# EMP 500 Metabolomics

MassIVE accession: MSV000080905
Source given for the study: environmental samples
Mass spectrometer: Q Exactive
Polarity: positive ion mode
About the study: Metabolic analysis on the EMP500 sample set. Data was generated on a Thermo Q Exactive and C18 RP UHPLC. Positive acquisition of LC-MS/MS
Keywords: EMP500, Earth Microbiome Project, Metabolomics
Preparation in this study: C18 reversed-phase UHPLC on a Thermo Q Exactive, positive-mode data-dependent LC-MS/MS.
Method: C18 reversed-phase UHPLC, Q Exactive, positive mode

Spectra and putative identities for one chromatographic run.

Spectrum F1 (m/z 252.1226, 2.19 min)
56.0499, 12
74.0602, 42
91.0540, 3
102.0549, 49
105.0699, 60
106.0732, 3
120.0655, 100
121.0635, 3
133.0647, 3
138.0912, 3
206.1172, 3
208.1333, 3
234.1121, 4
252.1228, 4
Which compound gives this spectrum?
Ion C13H18NO4+, likely [M+H]+ of C13H17NO4; structure open. Likely class: Carboxylic acids and derivatives.
Structure candidates for C13H17NO4 [M+H]+, most likely first: 3-hydroxy-2-[[2-(4-methylphenyl)acetyl]amino]butanoic acid, Cc1ccc(CC(=O)NC(C(=O)O)C(C)O)cc1 0.13; something else 0.87
Assigned peaks: 56.0499 = C3H6N+; 74.0602 = C3H8NO+; 102.0549 = C4H8NO2+; 105.0699 = C8H9+; 120.0655 = C4H10NO3+; 234.1121 = C13H16NO3+ (loss of H2O); 252.1228 = C13H18NO4+ (precursor)

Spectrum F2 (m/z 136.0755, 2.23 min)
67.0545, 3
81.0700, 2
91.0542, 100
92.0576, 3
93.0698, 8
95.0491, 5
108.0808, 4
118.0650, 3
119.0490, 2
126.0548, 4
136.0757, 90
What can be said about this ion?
Ion formula C8H10NO+; adduct and structure open.
Assigned peaks: 91.0542 = C7H7+ (loss of CH3NO); 93.0698 = C7H9+ (loss of HNCO); 95.0491 = C6H7O+ (loss of C2H3N); 136.0757 = C8H10NO+ (precursor)

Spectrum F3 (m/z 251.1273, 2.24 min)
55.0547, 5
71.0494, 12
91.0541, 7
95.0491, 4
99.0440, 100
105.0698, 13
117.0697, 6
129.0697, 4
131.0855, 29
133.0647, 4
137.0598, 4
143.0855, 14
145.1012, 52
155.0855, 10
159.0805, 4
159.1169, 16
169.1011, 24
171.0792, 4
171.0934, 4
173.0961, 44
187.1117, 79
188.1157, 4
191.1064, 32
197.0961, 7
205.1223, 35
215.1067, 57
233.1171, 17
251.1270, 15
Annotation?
Ion C14H19O4+, likely [M+H]+ of C14H18O4; structure open.
Assigned peaks: 55.0547 = C4H7+; 71.0494 = C4H7O+; 91.0541 = C7H7+; 99.0440 = C5H7O2+; 105.0698 = C8H9+; 117.0697 = C9H9+; 129.0697 = C10H9+; 131.0855 = C10H11+; 133.0647 = C9H9O+; 137.0598 = C8H9O2+; 143.0855 = C11H11+; 145.1012 = C11H13+; 155.0855 = C12H11+ (loss of C2H8O4); 159.0805 = C11H11O+ (loss of C3H8O3); 159.1169 = C12H15+ (loss of C2H4O4); 169.1011 = C13H13+ (loss of CH6O4); 173.0961 = C12H13O+ (loss of C2H6O3); 187.1117 = C13H15O+ (loss of CH2O2 + H2O); 191.1064 = C12H15O2+ (loss of C2H4O2); 197.0961 = C14H13O+ (loss of 3 H2O); 205.1223 = C13H17O2+ (loss of CH2O2); 215.1067 = C14H15O2+ (loss of 2 H2O); 233.1171 = C14H17O3+ (loss of H2O); 251.1270 = C14H19O4+ (precursor)

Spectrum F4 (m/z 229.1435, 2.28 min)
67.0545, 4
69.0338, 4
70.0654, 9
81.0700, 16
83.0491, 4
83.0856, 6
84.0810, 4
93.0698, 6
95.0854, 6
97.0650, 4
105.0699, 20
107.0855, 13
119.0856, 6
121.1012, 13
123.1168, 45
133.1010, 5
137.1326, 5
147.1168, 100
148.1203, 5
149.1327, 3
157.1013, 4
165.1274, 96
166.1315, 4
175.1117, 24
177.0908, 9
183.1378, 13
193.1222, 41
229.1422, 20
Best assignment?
Level 3: C12H20O4 | [M+H]+ | FA 12:2;O2 or isomer. Compound class: fatty acid.
Assigned peaks: 67.0545 = C5H7+; 81.0700 = C6H9+; 83.0491 = C5H7O+; 83.0856 = C6H11+; 93.0698 = C7H9+; 95.0854 = C7H11+; 97.0650 = C6H9O+; 105.0699 = C8H9+; 107.0855 = C8H11+; 119.0856 = C9H11+; 121.1012 = C9H13+; 123.1168 = C9H15+; 133.1010 = C10H13+ (loss of C2H8O4); 137.1326 = C10H17+ (loss of C2H4O4); 147.1168 = C11H15+ (loss of CH6O4); 157.1013 = C12H13+ (loss of H8O4); 165.1274 = C11H17O+ (loss of CH2O2 + H2O); 175.1117 = C12H15O+ (loss of 3 H2O); 183.1378 = C11H19O2+ (loss of CH2O2); 193.1222 = C12H17O2+ (loss of 2 H2O); 229.1422 = C12H21O4+ (precursor)

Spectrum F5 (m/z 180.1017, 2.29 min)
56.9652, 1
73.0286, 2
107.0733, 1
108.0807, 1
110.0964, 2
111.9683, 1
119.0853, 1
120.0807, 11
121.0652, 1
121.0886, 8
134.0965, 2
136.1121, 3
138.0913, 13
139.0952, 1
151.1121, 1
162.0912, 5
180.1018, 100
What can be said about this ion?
Ion formula C10H14NO2+; adduct and structure open.
Assigned peaks: 73.0286 = C3H5O2+; 108.0807 = C7H10N+ (loss of C3H4O2); 110.0964 = C7H12N+ (loss of C3H2O2); 120.0807 = C8H10N+ (loss of C2H4O2); 121.0652 = C8H9O+ (loss of C2H5NO); 121.0886 = C8H11N+•; 134.0965 = C9H12N+ (loss of CH2O2); 136.1121 = C9H14N+ (loss of CO2); 138.0913 = C8H12NO+ (loss of C2H2O); 162.0912 = C10H12NO+ (loss of H2O); 180.1018 = C10H14NO2+ (precursor)

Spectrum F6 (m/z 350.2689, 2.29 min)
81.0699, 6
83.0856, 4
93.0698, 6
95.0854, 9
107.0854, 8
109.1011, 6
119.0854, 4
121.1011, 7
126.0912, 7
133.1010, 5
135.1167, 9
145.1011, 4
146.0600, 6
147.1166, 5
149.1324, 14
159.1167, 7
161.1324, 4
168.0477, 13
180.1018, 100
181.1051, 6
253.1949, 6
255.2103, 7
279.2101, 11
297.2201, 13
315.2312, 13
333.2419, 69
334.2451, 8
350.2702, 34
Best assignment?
Ion formula C21H36NO3+; adduct and structure open.
Assigned peaks: 81.0699 = C6H9+; 83.0856 = C6H11+; 93.0698 = C7H9+; 95.0854 = C7H11+; 107.0854 = C8H11+; 109.1011 = C8H13+; 119.0854 = C9H11+; 121.1011 = C9H13+; 133.1010 = C10H13+; 135.1167 = C10H15+; 145.1011 = C11H13+; 147.1166 = C11H15+; 149.1324 = C11H17+; 159.1167 = C12H15+; 161.1324 = C12H17+; 180.1018 = C10H14NO2+; 253.1949 = C19H25+ (loss of C2H11NO3); 255.2103 = C19H27+ (loss of C2H9NO3); 279.2101 = C21H27+ (loss of H9NO3); 297.2201 = C21H29O+ (loss of 2 H2O + NH3); 315.2312 = C21H31O2+ (loss of H2O + NH3); 333.2419 = C21H33O3+ (loss of NH3); 350.2702 = C21H36NO3+ (precursor)

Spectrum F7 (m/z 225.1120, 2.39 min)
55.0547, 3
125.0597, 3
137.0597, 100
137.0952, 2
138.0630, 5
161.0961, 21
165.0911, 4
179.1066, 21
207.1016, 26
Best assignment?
Ion C12H17O4+, likely [M+H]+ of C12H16O4; structure open.
Assigned peaks: 137.0597 = C8H9O2+ (loss of C4H8O2); 161.0961 = C11H13O+ (loss of CH2O2 + H2O); 165.0911 = C10H13O2+ (loss of C2H4O2); 179.1066 = C11H15O2+ (loss of CH2O2); 207.1016 = C12H15O3+ (loss of H2O)

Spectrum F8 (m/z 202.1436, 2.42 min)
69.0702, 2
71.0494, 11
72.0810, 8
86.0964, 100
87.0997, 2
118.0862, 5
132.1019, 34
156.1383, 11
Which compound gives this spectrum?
Ion C10H20NO3+, likely [M+H]+ of C10H19NO3; structure open. Likely class: Carboxylic acids and derivatives.
Assigned peaks: 71.0494 = C4H7O+; 72.0810 = C4H10N+; 86.0964 = C5H12N+; 118.0862 = C5H12NO2+ (loss of C5H8O); 132.1019 = C6H14NO2+ (loss of C4H6O); 156.1383 = C9H18NO+ (loss of CH2O2)

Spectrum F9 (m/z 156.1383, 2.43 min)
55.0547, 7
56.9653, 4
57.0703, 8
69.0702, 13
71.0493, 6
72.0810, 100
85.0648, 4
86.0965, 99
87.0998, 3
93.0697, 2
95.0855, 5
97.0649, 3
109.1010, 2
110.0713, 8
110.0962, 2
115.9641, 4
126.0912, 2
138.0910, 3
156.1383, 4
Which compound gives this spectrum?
Ion C9H18NO+, likely [M+H]+ of C9H17NO; structure open.
Assigned peaks: 55.0547 = C4H7+; 57.0703 = C4H9+ (loss of C5H9NO); 69.0702 = C5H9+ (loss of C4H9NO); 71.0493 = C4H7O+ (loss of C5H11N); 72.0810 = C4H10N+ (loss of C5H8O); 85.0648 = C5H9O+ (loss of C4H9N); 86.0965 = C5H12N+ (loss of C4H6O); 95.0855 = C7H11+ (loss of C2H7NO); 156.1383 = C9H18NO+ (precursor)

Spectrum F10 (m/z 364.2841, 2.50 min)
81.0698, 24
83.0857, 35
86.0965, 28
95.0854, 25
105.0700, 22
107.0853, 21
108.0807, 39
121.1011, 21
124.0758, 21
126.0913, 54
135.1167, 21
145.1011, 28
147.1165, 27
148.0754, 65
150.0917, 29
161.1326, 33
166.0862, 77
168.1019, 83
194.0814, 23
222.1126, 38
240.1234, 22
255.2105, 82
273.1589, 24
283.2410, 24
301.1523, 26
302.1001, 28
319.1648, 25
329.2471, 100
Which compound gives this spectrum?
Ion formula C22H38NO3+; adduct and structure open. Likely class: Steroids and steroid derivatives.
Assigned peaks: 81.0698 = C6H9+; 83.0857 = C6H11+; 95.0854 = C7H11+; 105.0700 = C8H9+; 107.0853 = C8H11+; 121.1011 = C9H13+; 135.1167 = C10H15+; 145.1011 = C11H13+; 147.1165 = C11H15+; 150.0917 = C9H12NO+; 161.1326 = C12H17+; 166.0862 = C9H12NO2+; 168.1019 = C9H14NO2+; 194.0814 = C10H12NO3+; 222.1126 = C12H16NO3+; 255.2105 = C19H27+; 283.2410 = C21H31+ (loss of CH7NO3); 329.2471 = C22H33O2+ (loss of H2O + NH3)

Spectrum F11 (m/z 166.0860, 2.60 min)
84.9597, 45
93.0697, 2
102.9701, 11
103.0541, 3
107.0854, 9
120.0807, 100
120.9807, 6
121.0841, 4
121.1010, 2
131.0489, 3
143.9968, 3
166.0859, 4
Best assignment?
Ion C9H12NO2+, likely [M+H]+ of C9H11NO2; structure open.
Structure candidates for C9H11NO2 [M+H]+, most likely first: Phenylalanine, NC(Cc1ccccc1)C(=O)O 0.41; something else 0.59
Assigned peaks: 107.0854 = C8H11+ (loss of CHNO2); 120.0807 = C8H10N+ (loss of CH2O2); 166.0859 = C9H12NO2+ (precursor)

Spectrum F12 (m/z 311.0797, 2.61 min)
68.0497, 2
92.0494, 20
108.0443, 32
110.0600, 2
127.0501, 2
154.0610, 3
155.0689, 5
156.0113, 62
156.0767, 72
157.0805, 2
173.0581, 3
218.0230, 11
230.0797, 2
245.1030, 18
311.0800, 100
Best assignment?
[M+H]+ of Sulfadimethoxine (C12H14N4O4S); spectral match. COc1cc(NS(=O)(=O)c2ccc(N)cc2)nc(OC)n1 Alternative with the same formula: Sulfadoxine (COc1ncnc(NS(=O)(=O)c2ccc(N)cc2)c1OC). Compound class: Benzenoids > Benzene and substituted derivatives.
Assigned peaks: 92.0494 = C6H6N+; 108.0443 = C6H6NO+; 110.0600 = C6H8NO+; 127.0501 = C5H7N2O2+; 154.0610 = C6H8N3O2+; 156.0113 = C6H6NO2S+; 156.0767 = C6H10N3O2+; 218.0230 = C6H8N3O4S+ (loss of C6H7N); 245.1030 = C12H13N4O2+ (loss of H2O2S); 311.0800 = C12H15N4O4S+ (precursor)

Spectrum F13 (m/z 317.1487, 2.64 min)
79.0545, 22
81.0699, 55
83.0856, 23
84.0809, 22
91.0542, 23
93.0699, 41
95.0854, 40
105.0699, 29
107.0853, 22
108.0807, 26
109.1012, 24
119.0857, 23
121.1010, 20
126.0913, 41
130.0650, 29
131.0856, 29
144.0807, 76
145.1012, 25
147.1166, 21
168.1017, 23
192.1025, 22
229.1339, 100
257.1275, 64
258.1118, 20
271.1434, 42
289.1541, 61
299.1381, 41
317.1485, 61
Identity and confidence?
Best ion formula, uncertain: C17H21N2O4+.
Assigned peaks: 79.0545 = C6H7+; 81.0699 = C6H9+; 83.0856 = C6H11+; 84.0809 = C5H10N+; 91.0542 = C7H7+; 93.0699 = C7H9+; 95.0854 = C7H11+; 105.0699 = C8H9+; 107.0853 = C8H11+; 108.0807 = C7H10N+; 109.1012 = C8H13+; 119.0857 = C9H11+; 121.1010 = C9H13+; 126.0913 = C7H12NO+; 130.0650 = C9H8N+; 131.0856 = C10H11+; 144.0807 = C10H10N+; 145.1012 = C11H13+; 147.1166 = C11H15+; 168.1017 = C9H14NO2+; 192.1025 = C11H14NO2+; 229.1339 = C14H17N2O+ (loss of C3H4O3); 257.1275 = C15H17N2O2+ (loss of C2H4O2); 258.1118 = C15H16NO3+ (loss of C2H5NO); 271.1434 = C16H19N2O2+ (loss of CH2O2); 289.1541 = C16H21N2O3+ (loss of CO); 299.1381 = C17H19N2O3+ (loss of H2O); 317.1485 = C17H21N2O4+ (precursor)

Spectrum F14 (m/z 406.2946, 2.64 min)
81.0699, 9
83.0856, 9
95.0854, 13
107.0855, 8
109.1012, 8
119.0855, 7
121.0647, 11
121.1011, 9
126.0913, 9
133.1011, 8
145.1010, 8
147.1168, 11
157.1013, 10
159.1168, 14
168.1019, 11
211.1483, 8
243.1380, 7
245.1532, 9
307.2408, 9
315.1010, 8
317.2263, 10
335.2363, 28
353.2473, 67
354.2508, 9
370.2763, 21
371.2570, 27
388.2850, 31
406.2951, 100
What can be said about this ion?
Ion formula C24H40NO4+; adduct and structure open. Likely class: Steroids and steroid derivatives.
Assigned peaks: 81.0699 = C6H9+; 83.0856 = C6H11+; 95.0854 = C7H11+; 107.0855 = C8H11+; 109.1012 = C8H13+; 119.0855 = C9H11+; 121.0647 = C8H9O+; 121.1011 = C9H13+; 133.1011 = C10H13+; 145.1010 = C11H13+; 147.1168 = C11H15+; 157.1013 = C12H13+; 159.1168 = C12H15+; 168.1019 = C9H14NO2+; 211.1483 = C16H19+; 245.1532 = C16H21O2+; 307.2408 = C23H31+ (loss of CH9NO4); 317.2263 = C24H29+ (loss of H11NO4); 335.2363 = C24H31O+ (loss of H9NO3); 353.2473 = C24H33O2+ (loss of 2 H2O + NH3); 371.2570 = C24H35O3+ (loss of H2O + NH3); 388.2850 = C24H38NO3+ (loss of H2O); 406.2951 = C24H40NO4+ (precursor)

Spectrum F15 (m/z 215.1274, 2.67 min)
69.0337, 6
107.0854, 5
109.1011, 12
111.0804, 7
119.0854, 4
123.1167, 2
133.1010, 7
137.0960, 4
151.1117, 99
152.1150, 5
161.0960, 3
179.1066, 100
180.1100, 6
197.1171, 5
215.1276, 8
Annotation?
Ion C11H19O4+, likely [M+H]+ of C11H18O4; structure open.
Assigned peaks: 69.0337 = C4H5O+; 107.0854 = C8H11+; 109.1011 = C8H13+; 111.0804 = C7H11O+; 119.0854 = C9H11+ (loss of C2H8O4); 133.1010 = C10H13+ (loss of CH6O4); 151.1117 = C10H15O+ (loss of CH2O2 + H2O); 179.1066 = C11H15O2+ (loss of 2 H2O); 197.1171 = C11H17O3+ (loss of H2O); 215.1276 = C11H19O4+ (precursor)

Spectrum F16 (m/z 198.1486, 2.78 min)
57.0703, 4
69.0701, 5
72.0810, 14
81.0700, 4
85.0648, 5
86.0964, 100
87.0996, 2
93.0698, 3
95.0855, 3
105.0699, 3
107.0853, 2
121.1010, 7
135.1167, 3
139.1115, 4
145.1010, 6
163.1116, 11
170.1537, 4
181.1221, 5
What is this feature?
Ion formula C11H20NO2+; adduct and structure open. Another ion of the same compound would help confirm this.
Assigned peaks: 57.0703 = C4H9+; 69.0701 = C5H9+; 72.0810 = C4H10N+; 85.0648 = C5H9O+; 86.0964 = C5H12N+; 121.1010 = C9H13+ (loss of C2H7NO2); 145.1010 = C11H13+ (loss of 2 H2O + NH3); 163.1116 = C11H15O+ (loss of H2O + NH3); 181.1221 = C11H17O2+ (loss of NH3)

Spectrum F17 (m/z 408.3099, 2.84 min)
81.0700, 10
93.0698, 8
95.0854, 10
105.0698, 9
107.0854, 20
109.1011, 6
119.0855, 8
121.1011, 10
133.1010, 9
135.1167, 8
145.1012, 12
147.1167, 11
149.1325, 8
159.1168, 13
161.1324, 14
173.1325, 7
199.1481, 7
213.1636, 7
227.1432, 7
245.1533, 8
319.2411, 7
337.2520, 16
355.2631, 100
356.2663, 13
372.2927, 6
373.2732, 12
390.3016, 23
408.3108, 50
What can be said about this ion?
Ion formula C24H42NO4+; adduct and structure open. Likely class: Steroids and steroid derivatives.
Assigned peaks: 81.0700 = C6H9+; 93.0698 = C7H9+; 95.0854 = C7H11+; 105.0698 = C8H9+; 107.0854 = C8H11+; 109.1011 = C8H13+; 119.0855 = C9H11+; 121.1011 = C9H13+; 133.1010 = C10H13+; 135.1167 = C10H15+; 145.1012 = C11H13+; 147.1167 = C11H15+; 149.1325 = C11H17+; 159.1168 = C12H15+; 161.1324 = C12H17+; 173.1325 = C13H17+; 199.1481 = C15H19+; 213.1636 = C16H21+; 319.2411 = C24H31+ (loss of H11NO4); 337.2520 = C24H33O+ (loss of H9NO3); 355.2631 = C24H35O2+ (loss of 2 H2O + NH3); 373.2732 = C24H37O3+ (loss of H2O + NH3); 390.3016 = C24H40NO3+ (loss of H2O); 408.3108 = C24H42NO4+ (precursor)

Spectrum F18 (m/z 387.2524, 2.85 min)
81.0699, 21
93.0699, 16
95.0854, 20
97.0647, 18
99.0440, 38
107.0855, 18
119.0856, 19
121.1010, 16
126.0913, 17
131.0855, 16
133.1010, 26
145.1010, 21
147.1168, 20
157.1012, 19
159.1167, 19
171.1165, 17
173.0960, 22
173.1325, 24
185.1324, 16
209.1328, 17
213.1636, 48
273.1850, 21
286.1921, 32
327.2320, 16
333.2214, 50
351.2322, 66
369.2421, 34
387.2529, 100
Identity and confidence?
Ion formula C24H35O4+; adduct and structure open. Likely class: Steroids and steroid derivatives.
Assigned peaks: 81.0699 = C6H9+; 93.0699 = C7H9+; 95.0854 = C7H11+; 97.0647 = C6H9O+; 99.0440 = C5H7O2+; 107.0855 = C8H11+; 119.0856 = C9H11+; 121.1010 = C9H13+; 131.0855 = C10H11+; 133.1010 = C10H13+; 145.1010 = C11H13+; 147.1168 = C11H15+; 157.1012 = C12H13+; 159.1167 = C12H15+; 171.1165 = C13H15+; 173.0960 = C12H13O+; 173.1325 = C13H17+; 185.1324 = C14H17+; 209.1328 = C16H17+; 213.1636 = C16H21+; 273.1850 = C18H25O2+; 286.1921 = C19H26O2+•; 327.2320 = C22H31O2+ (loss of C2H4O2); 333.2214 = C24H29O+ (loss of 3 H2O); 351.2322 = C24H31O2+ (loss of 2 H2O); 369.2421 = C24H33O3+ (loss of H2O); 387.2529 = C24H35O4+ (precursor)

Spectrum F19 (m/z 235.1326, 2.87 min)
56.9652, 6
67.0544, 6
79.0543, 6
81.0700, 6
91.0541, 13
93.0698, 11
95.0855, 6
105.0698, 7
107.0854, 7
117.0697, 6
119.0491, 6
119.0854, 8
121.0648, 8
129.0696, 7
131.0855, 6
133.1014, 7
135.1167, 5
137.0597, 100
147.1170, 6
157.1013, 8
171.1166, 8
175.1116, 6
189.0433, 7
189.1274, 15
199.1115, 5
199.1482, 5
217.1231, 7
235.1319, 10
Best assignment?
Ion formula C14H19O3+; adduct and structure open.
Assigned peaks: 67.0544 = C5H7+; 79.0543 = C6H7+; 81.0700 = C6H9+; 91.0541 = C7H7+; 93.0698 = C7H9+; 95.0855 = C7H11+; 105.0698 = C8H9+; 107.0854 = C8H11+; 117.0697 = C9H9+; 119.0491 = C8H7O+; 119.0854 = C9H11+; 121.0648 = C8H9O+; 129.0696 = C10H9+; 131.0855 = C10H11+; 133.1014 = C10H13+; 135.1167 = C10H15+; 137.0597 = C8H9O2+ (loss of C6H10O); 147.1170 = C11H15+ (loss of C3H4O3); 157.1013 = C12H13+ (loss of C2H6O3); 171.1166 = C13H15+ (loss of CH2O2 + H2O); 175.1116 = C12H15O+ (loss of C2H4O2); 189.1274 = C13H17O+ (loss of CH2O2); 199.1115 = C14H15O+ (loss of 2 H2O); 217.1231 = C14H17O2+ (loss of H2O); 235.1319 = C14H19O3+ (precursor)

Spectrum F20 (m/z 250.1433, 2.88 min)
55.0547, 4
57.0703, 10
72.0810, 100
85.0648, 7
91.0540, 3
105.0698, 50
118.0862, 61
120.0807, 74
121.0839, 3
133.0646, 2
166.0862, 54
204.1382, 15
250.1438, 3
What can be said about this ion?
Ion formula C14H20NO3+; adduct and structure open. Likely class: Carboxylic acids and derivatives.
Assigned peaks: 57.0703 = C4H9+; 72.0810 = C4H10N+; 85.0648 = C5H9O+; 105.0698 = C8H9+; 118.0862 = C5H12NO2+; 120.0807 = C8H10N+; 166.0862 = C9H12NO2+ (loss of C5H8O); 204.1382 = C13H18NO+ (loss of CH2O2); 250.1438 = C14H20NO3+ (precursor)

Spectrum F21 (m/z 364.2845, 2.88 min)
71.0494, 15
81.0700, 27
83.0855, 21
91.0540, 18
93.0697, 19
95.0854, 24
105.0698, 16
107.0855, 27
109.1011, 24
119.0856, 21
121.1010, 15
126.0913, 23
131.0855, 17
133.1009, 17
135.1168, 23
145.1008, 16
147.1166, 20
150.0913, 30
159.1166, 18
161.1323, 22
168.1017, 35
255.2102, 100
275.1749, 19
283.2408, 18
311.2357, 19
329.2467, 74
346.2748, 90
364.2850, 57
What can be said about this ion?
Ion formula C22H38NO3+; adduct and structure open. Likely class: Steroids and steroid derivatives.
Assigned peaks: 71.0494 = C4H7O+; 81.0700 = C6H9+; 83.0855 = C6H11+; 91.0540 = C7H7+; 93.0697 = C7H9+; 95.0854 = C7H11+; 105.0698 = C8H9+; 107.0855 = C8H11+; 109.1011 = C8H13+; 119.0856 = C9H11+; 121.1010 = C9H13+; 126.0913 = C7H12NO+; 131.0855 = C10H11+; 133.1009 = C10H13+; 135.1168 = C10H15+; 145.1008 = C11H13+; 147.1166 = C11H15+; 150.0913 = C9H12NO+; 159.1166 = C12H15+; 161.1323 = C12H17+; 168.1017 = C9H14NO2+; 255.2102 = C19H27+; 283.2408 = C21H31+ (loss of CH7NO3); 311.2357 = C22H31O+ (loss of 2 H2O + NH3); 329.2467 = C22H33O2+ (loss of H2O + NH3); 346.2748 = C22H36NO2+ (loss of H2O); 364.2850 = C22H38NO3+ (precursor)

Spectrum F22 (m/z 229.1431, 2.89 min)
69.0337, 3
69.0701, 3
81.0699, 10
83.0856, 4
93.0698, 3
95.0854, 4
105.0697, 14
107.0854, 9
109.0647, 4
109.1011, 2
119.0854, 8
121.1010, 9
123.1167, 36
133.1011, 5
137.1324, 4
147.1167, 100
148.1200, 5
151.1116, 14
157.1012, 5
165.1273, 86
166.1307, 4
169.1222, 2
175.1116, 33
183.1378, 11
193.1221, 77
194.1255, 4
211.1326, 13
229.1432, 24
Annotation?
[M+H]+ of C12H20O4. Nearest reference: FA 12:2;O2; the fit is partial. (fatty acid).
Assigned peaks: 69.0701 = C5H9+; 81.0699 = C6H9+; 83.0856 = C6H11+; 93.0698 = C7H9+; 95.0854 = C7H11+; 105.0697 = C8H9+; 107.0854 = C8H11+; 109.0647 = C7H9O+; 109.1011 = C8H13+; 119.0854 = C9H11+; 121.1010 = C9H13+; 123.1167 = C9H15+; 133.1011 = C10H13+ (loss of C2H8O4); 137.1324 = C10H17+ (loss of C2H4O4); 147.1167 = C11H15+ (loss of CH6O4); 157.1012 = C12H13+ (loss of H8O4); 165.1273 = C11H17O+ (loss of CH2O2 + H2O); 175.1116 = C12H15O+ (loss of 3 H2O); 183.1378 = C11H19O2+ (loss of CH2O2); 193.1221 = C12H17O2+ (loss of 2 H2O); 229.1432 = C12H21O4+ (precursor)
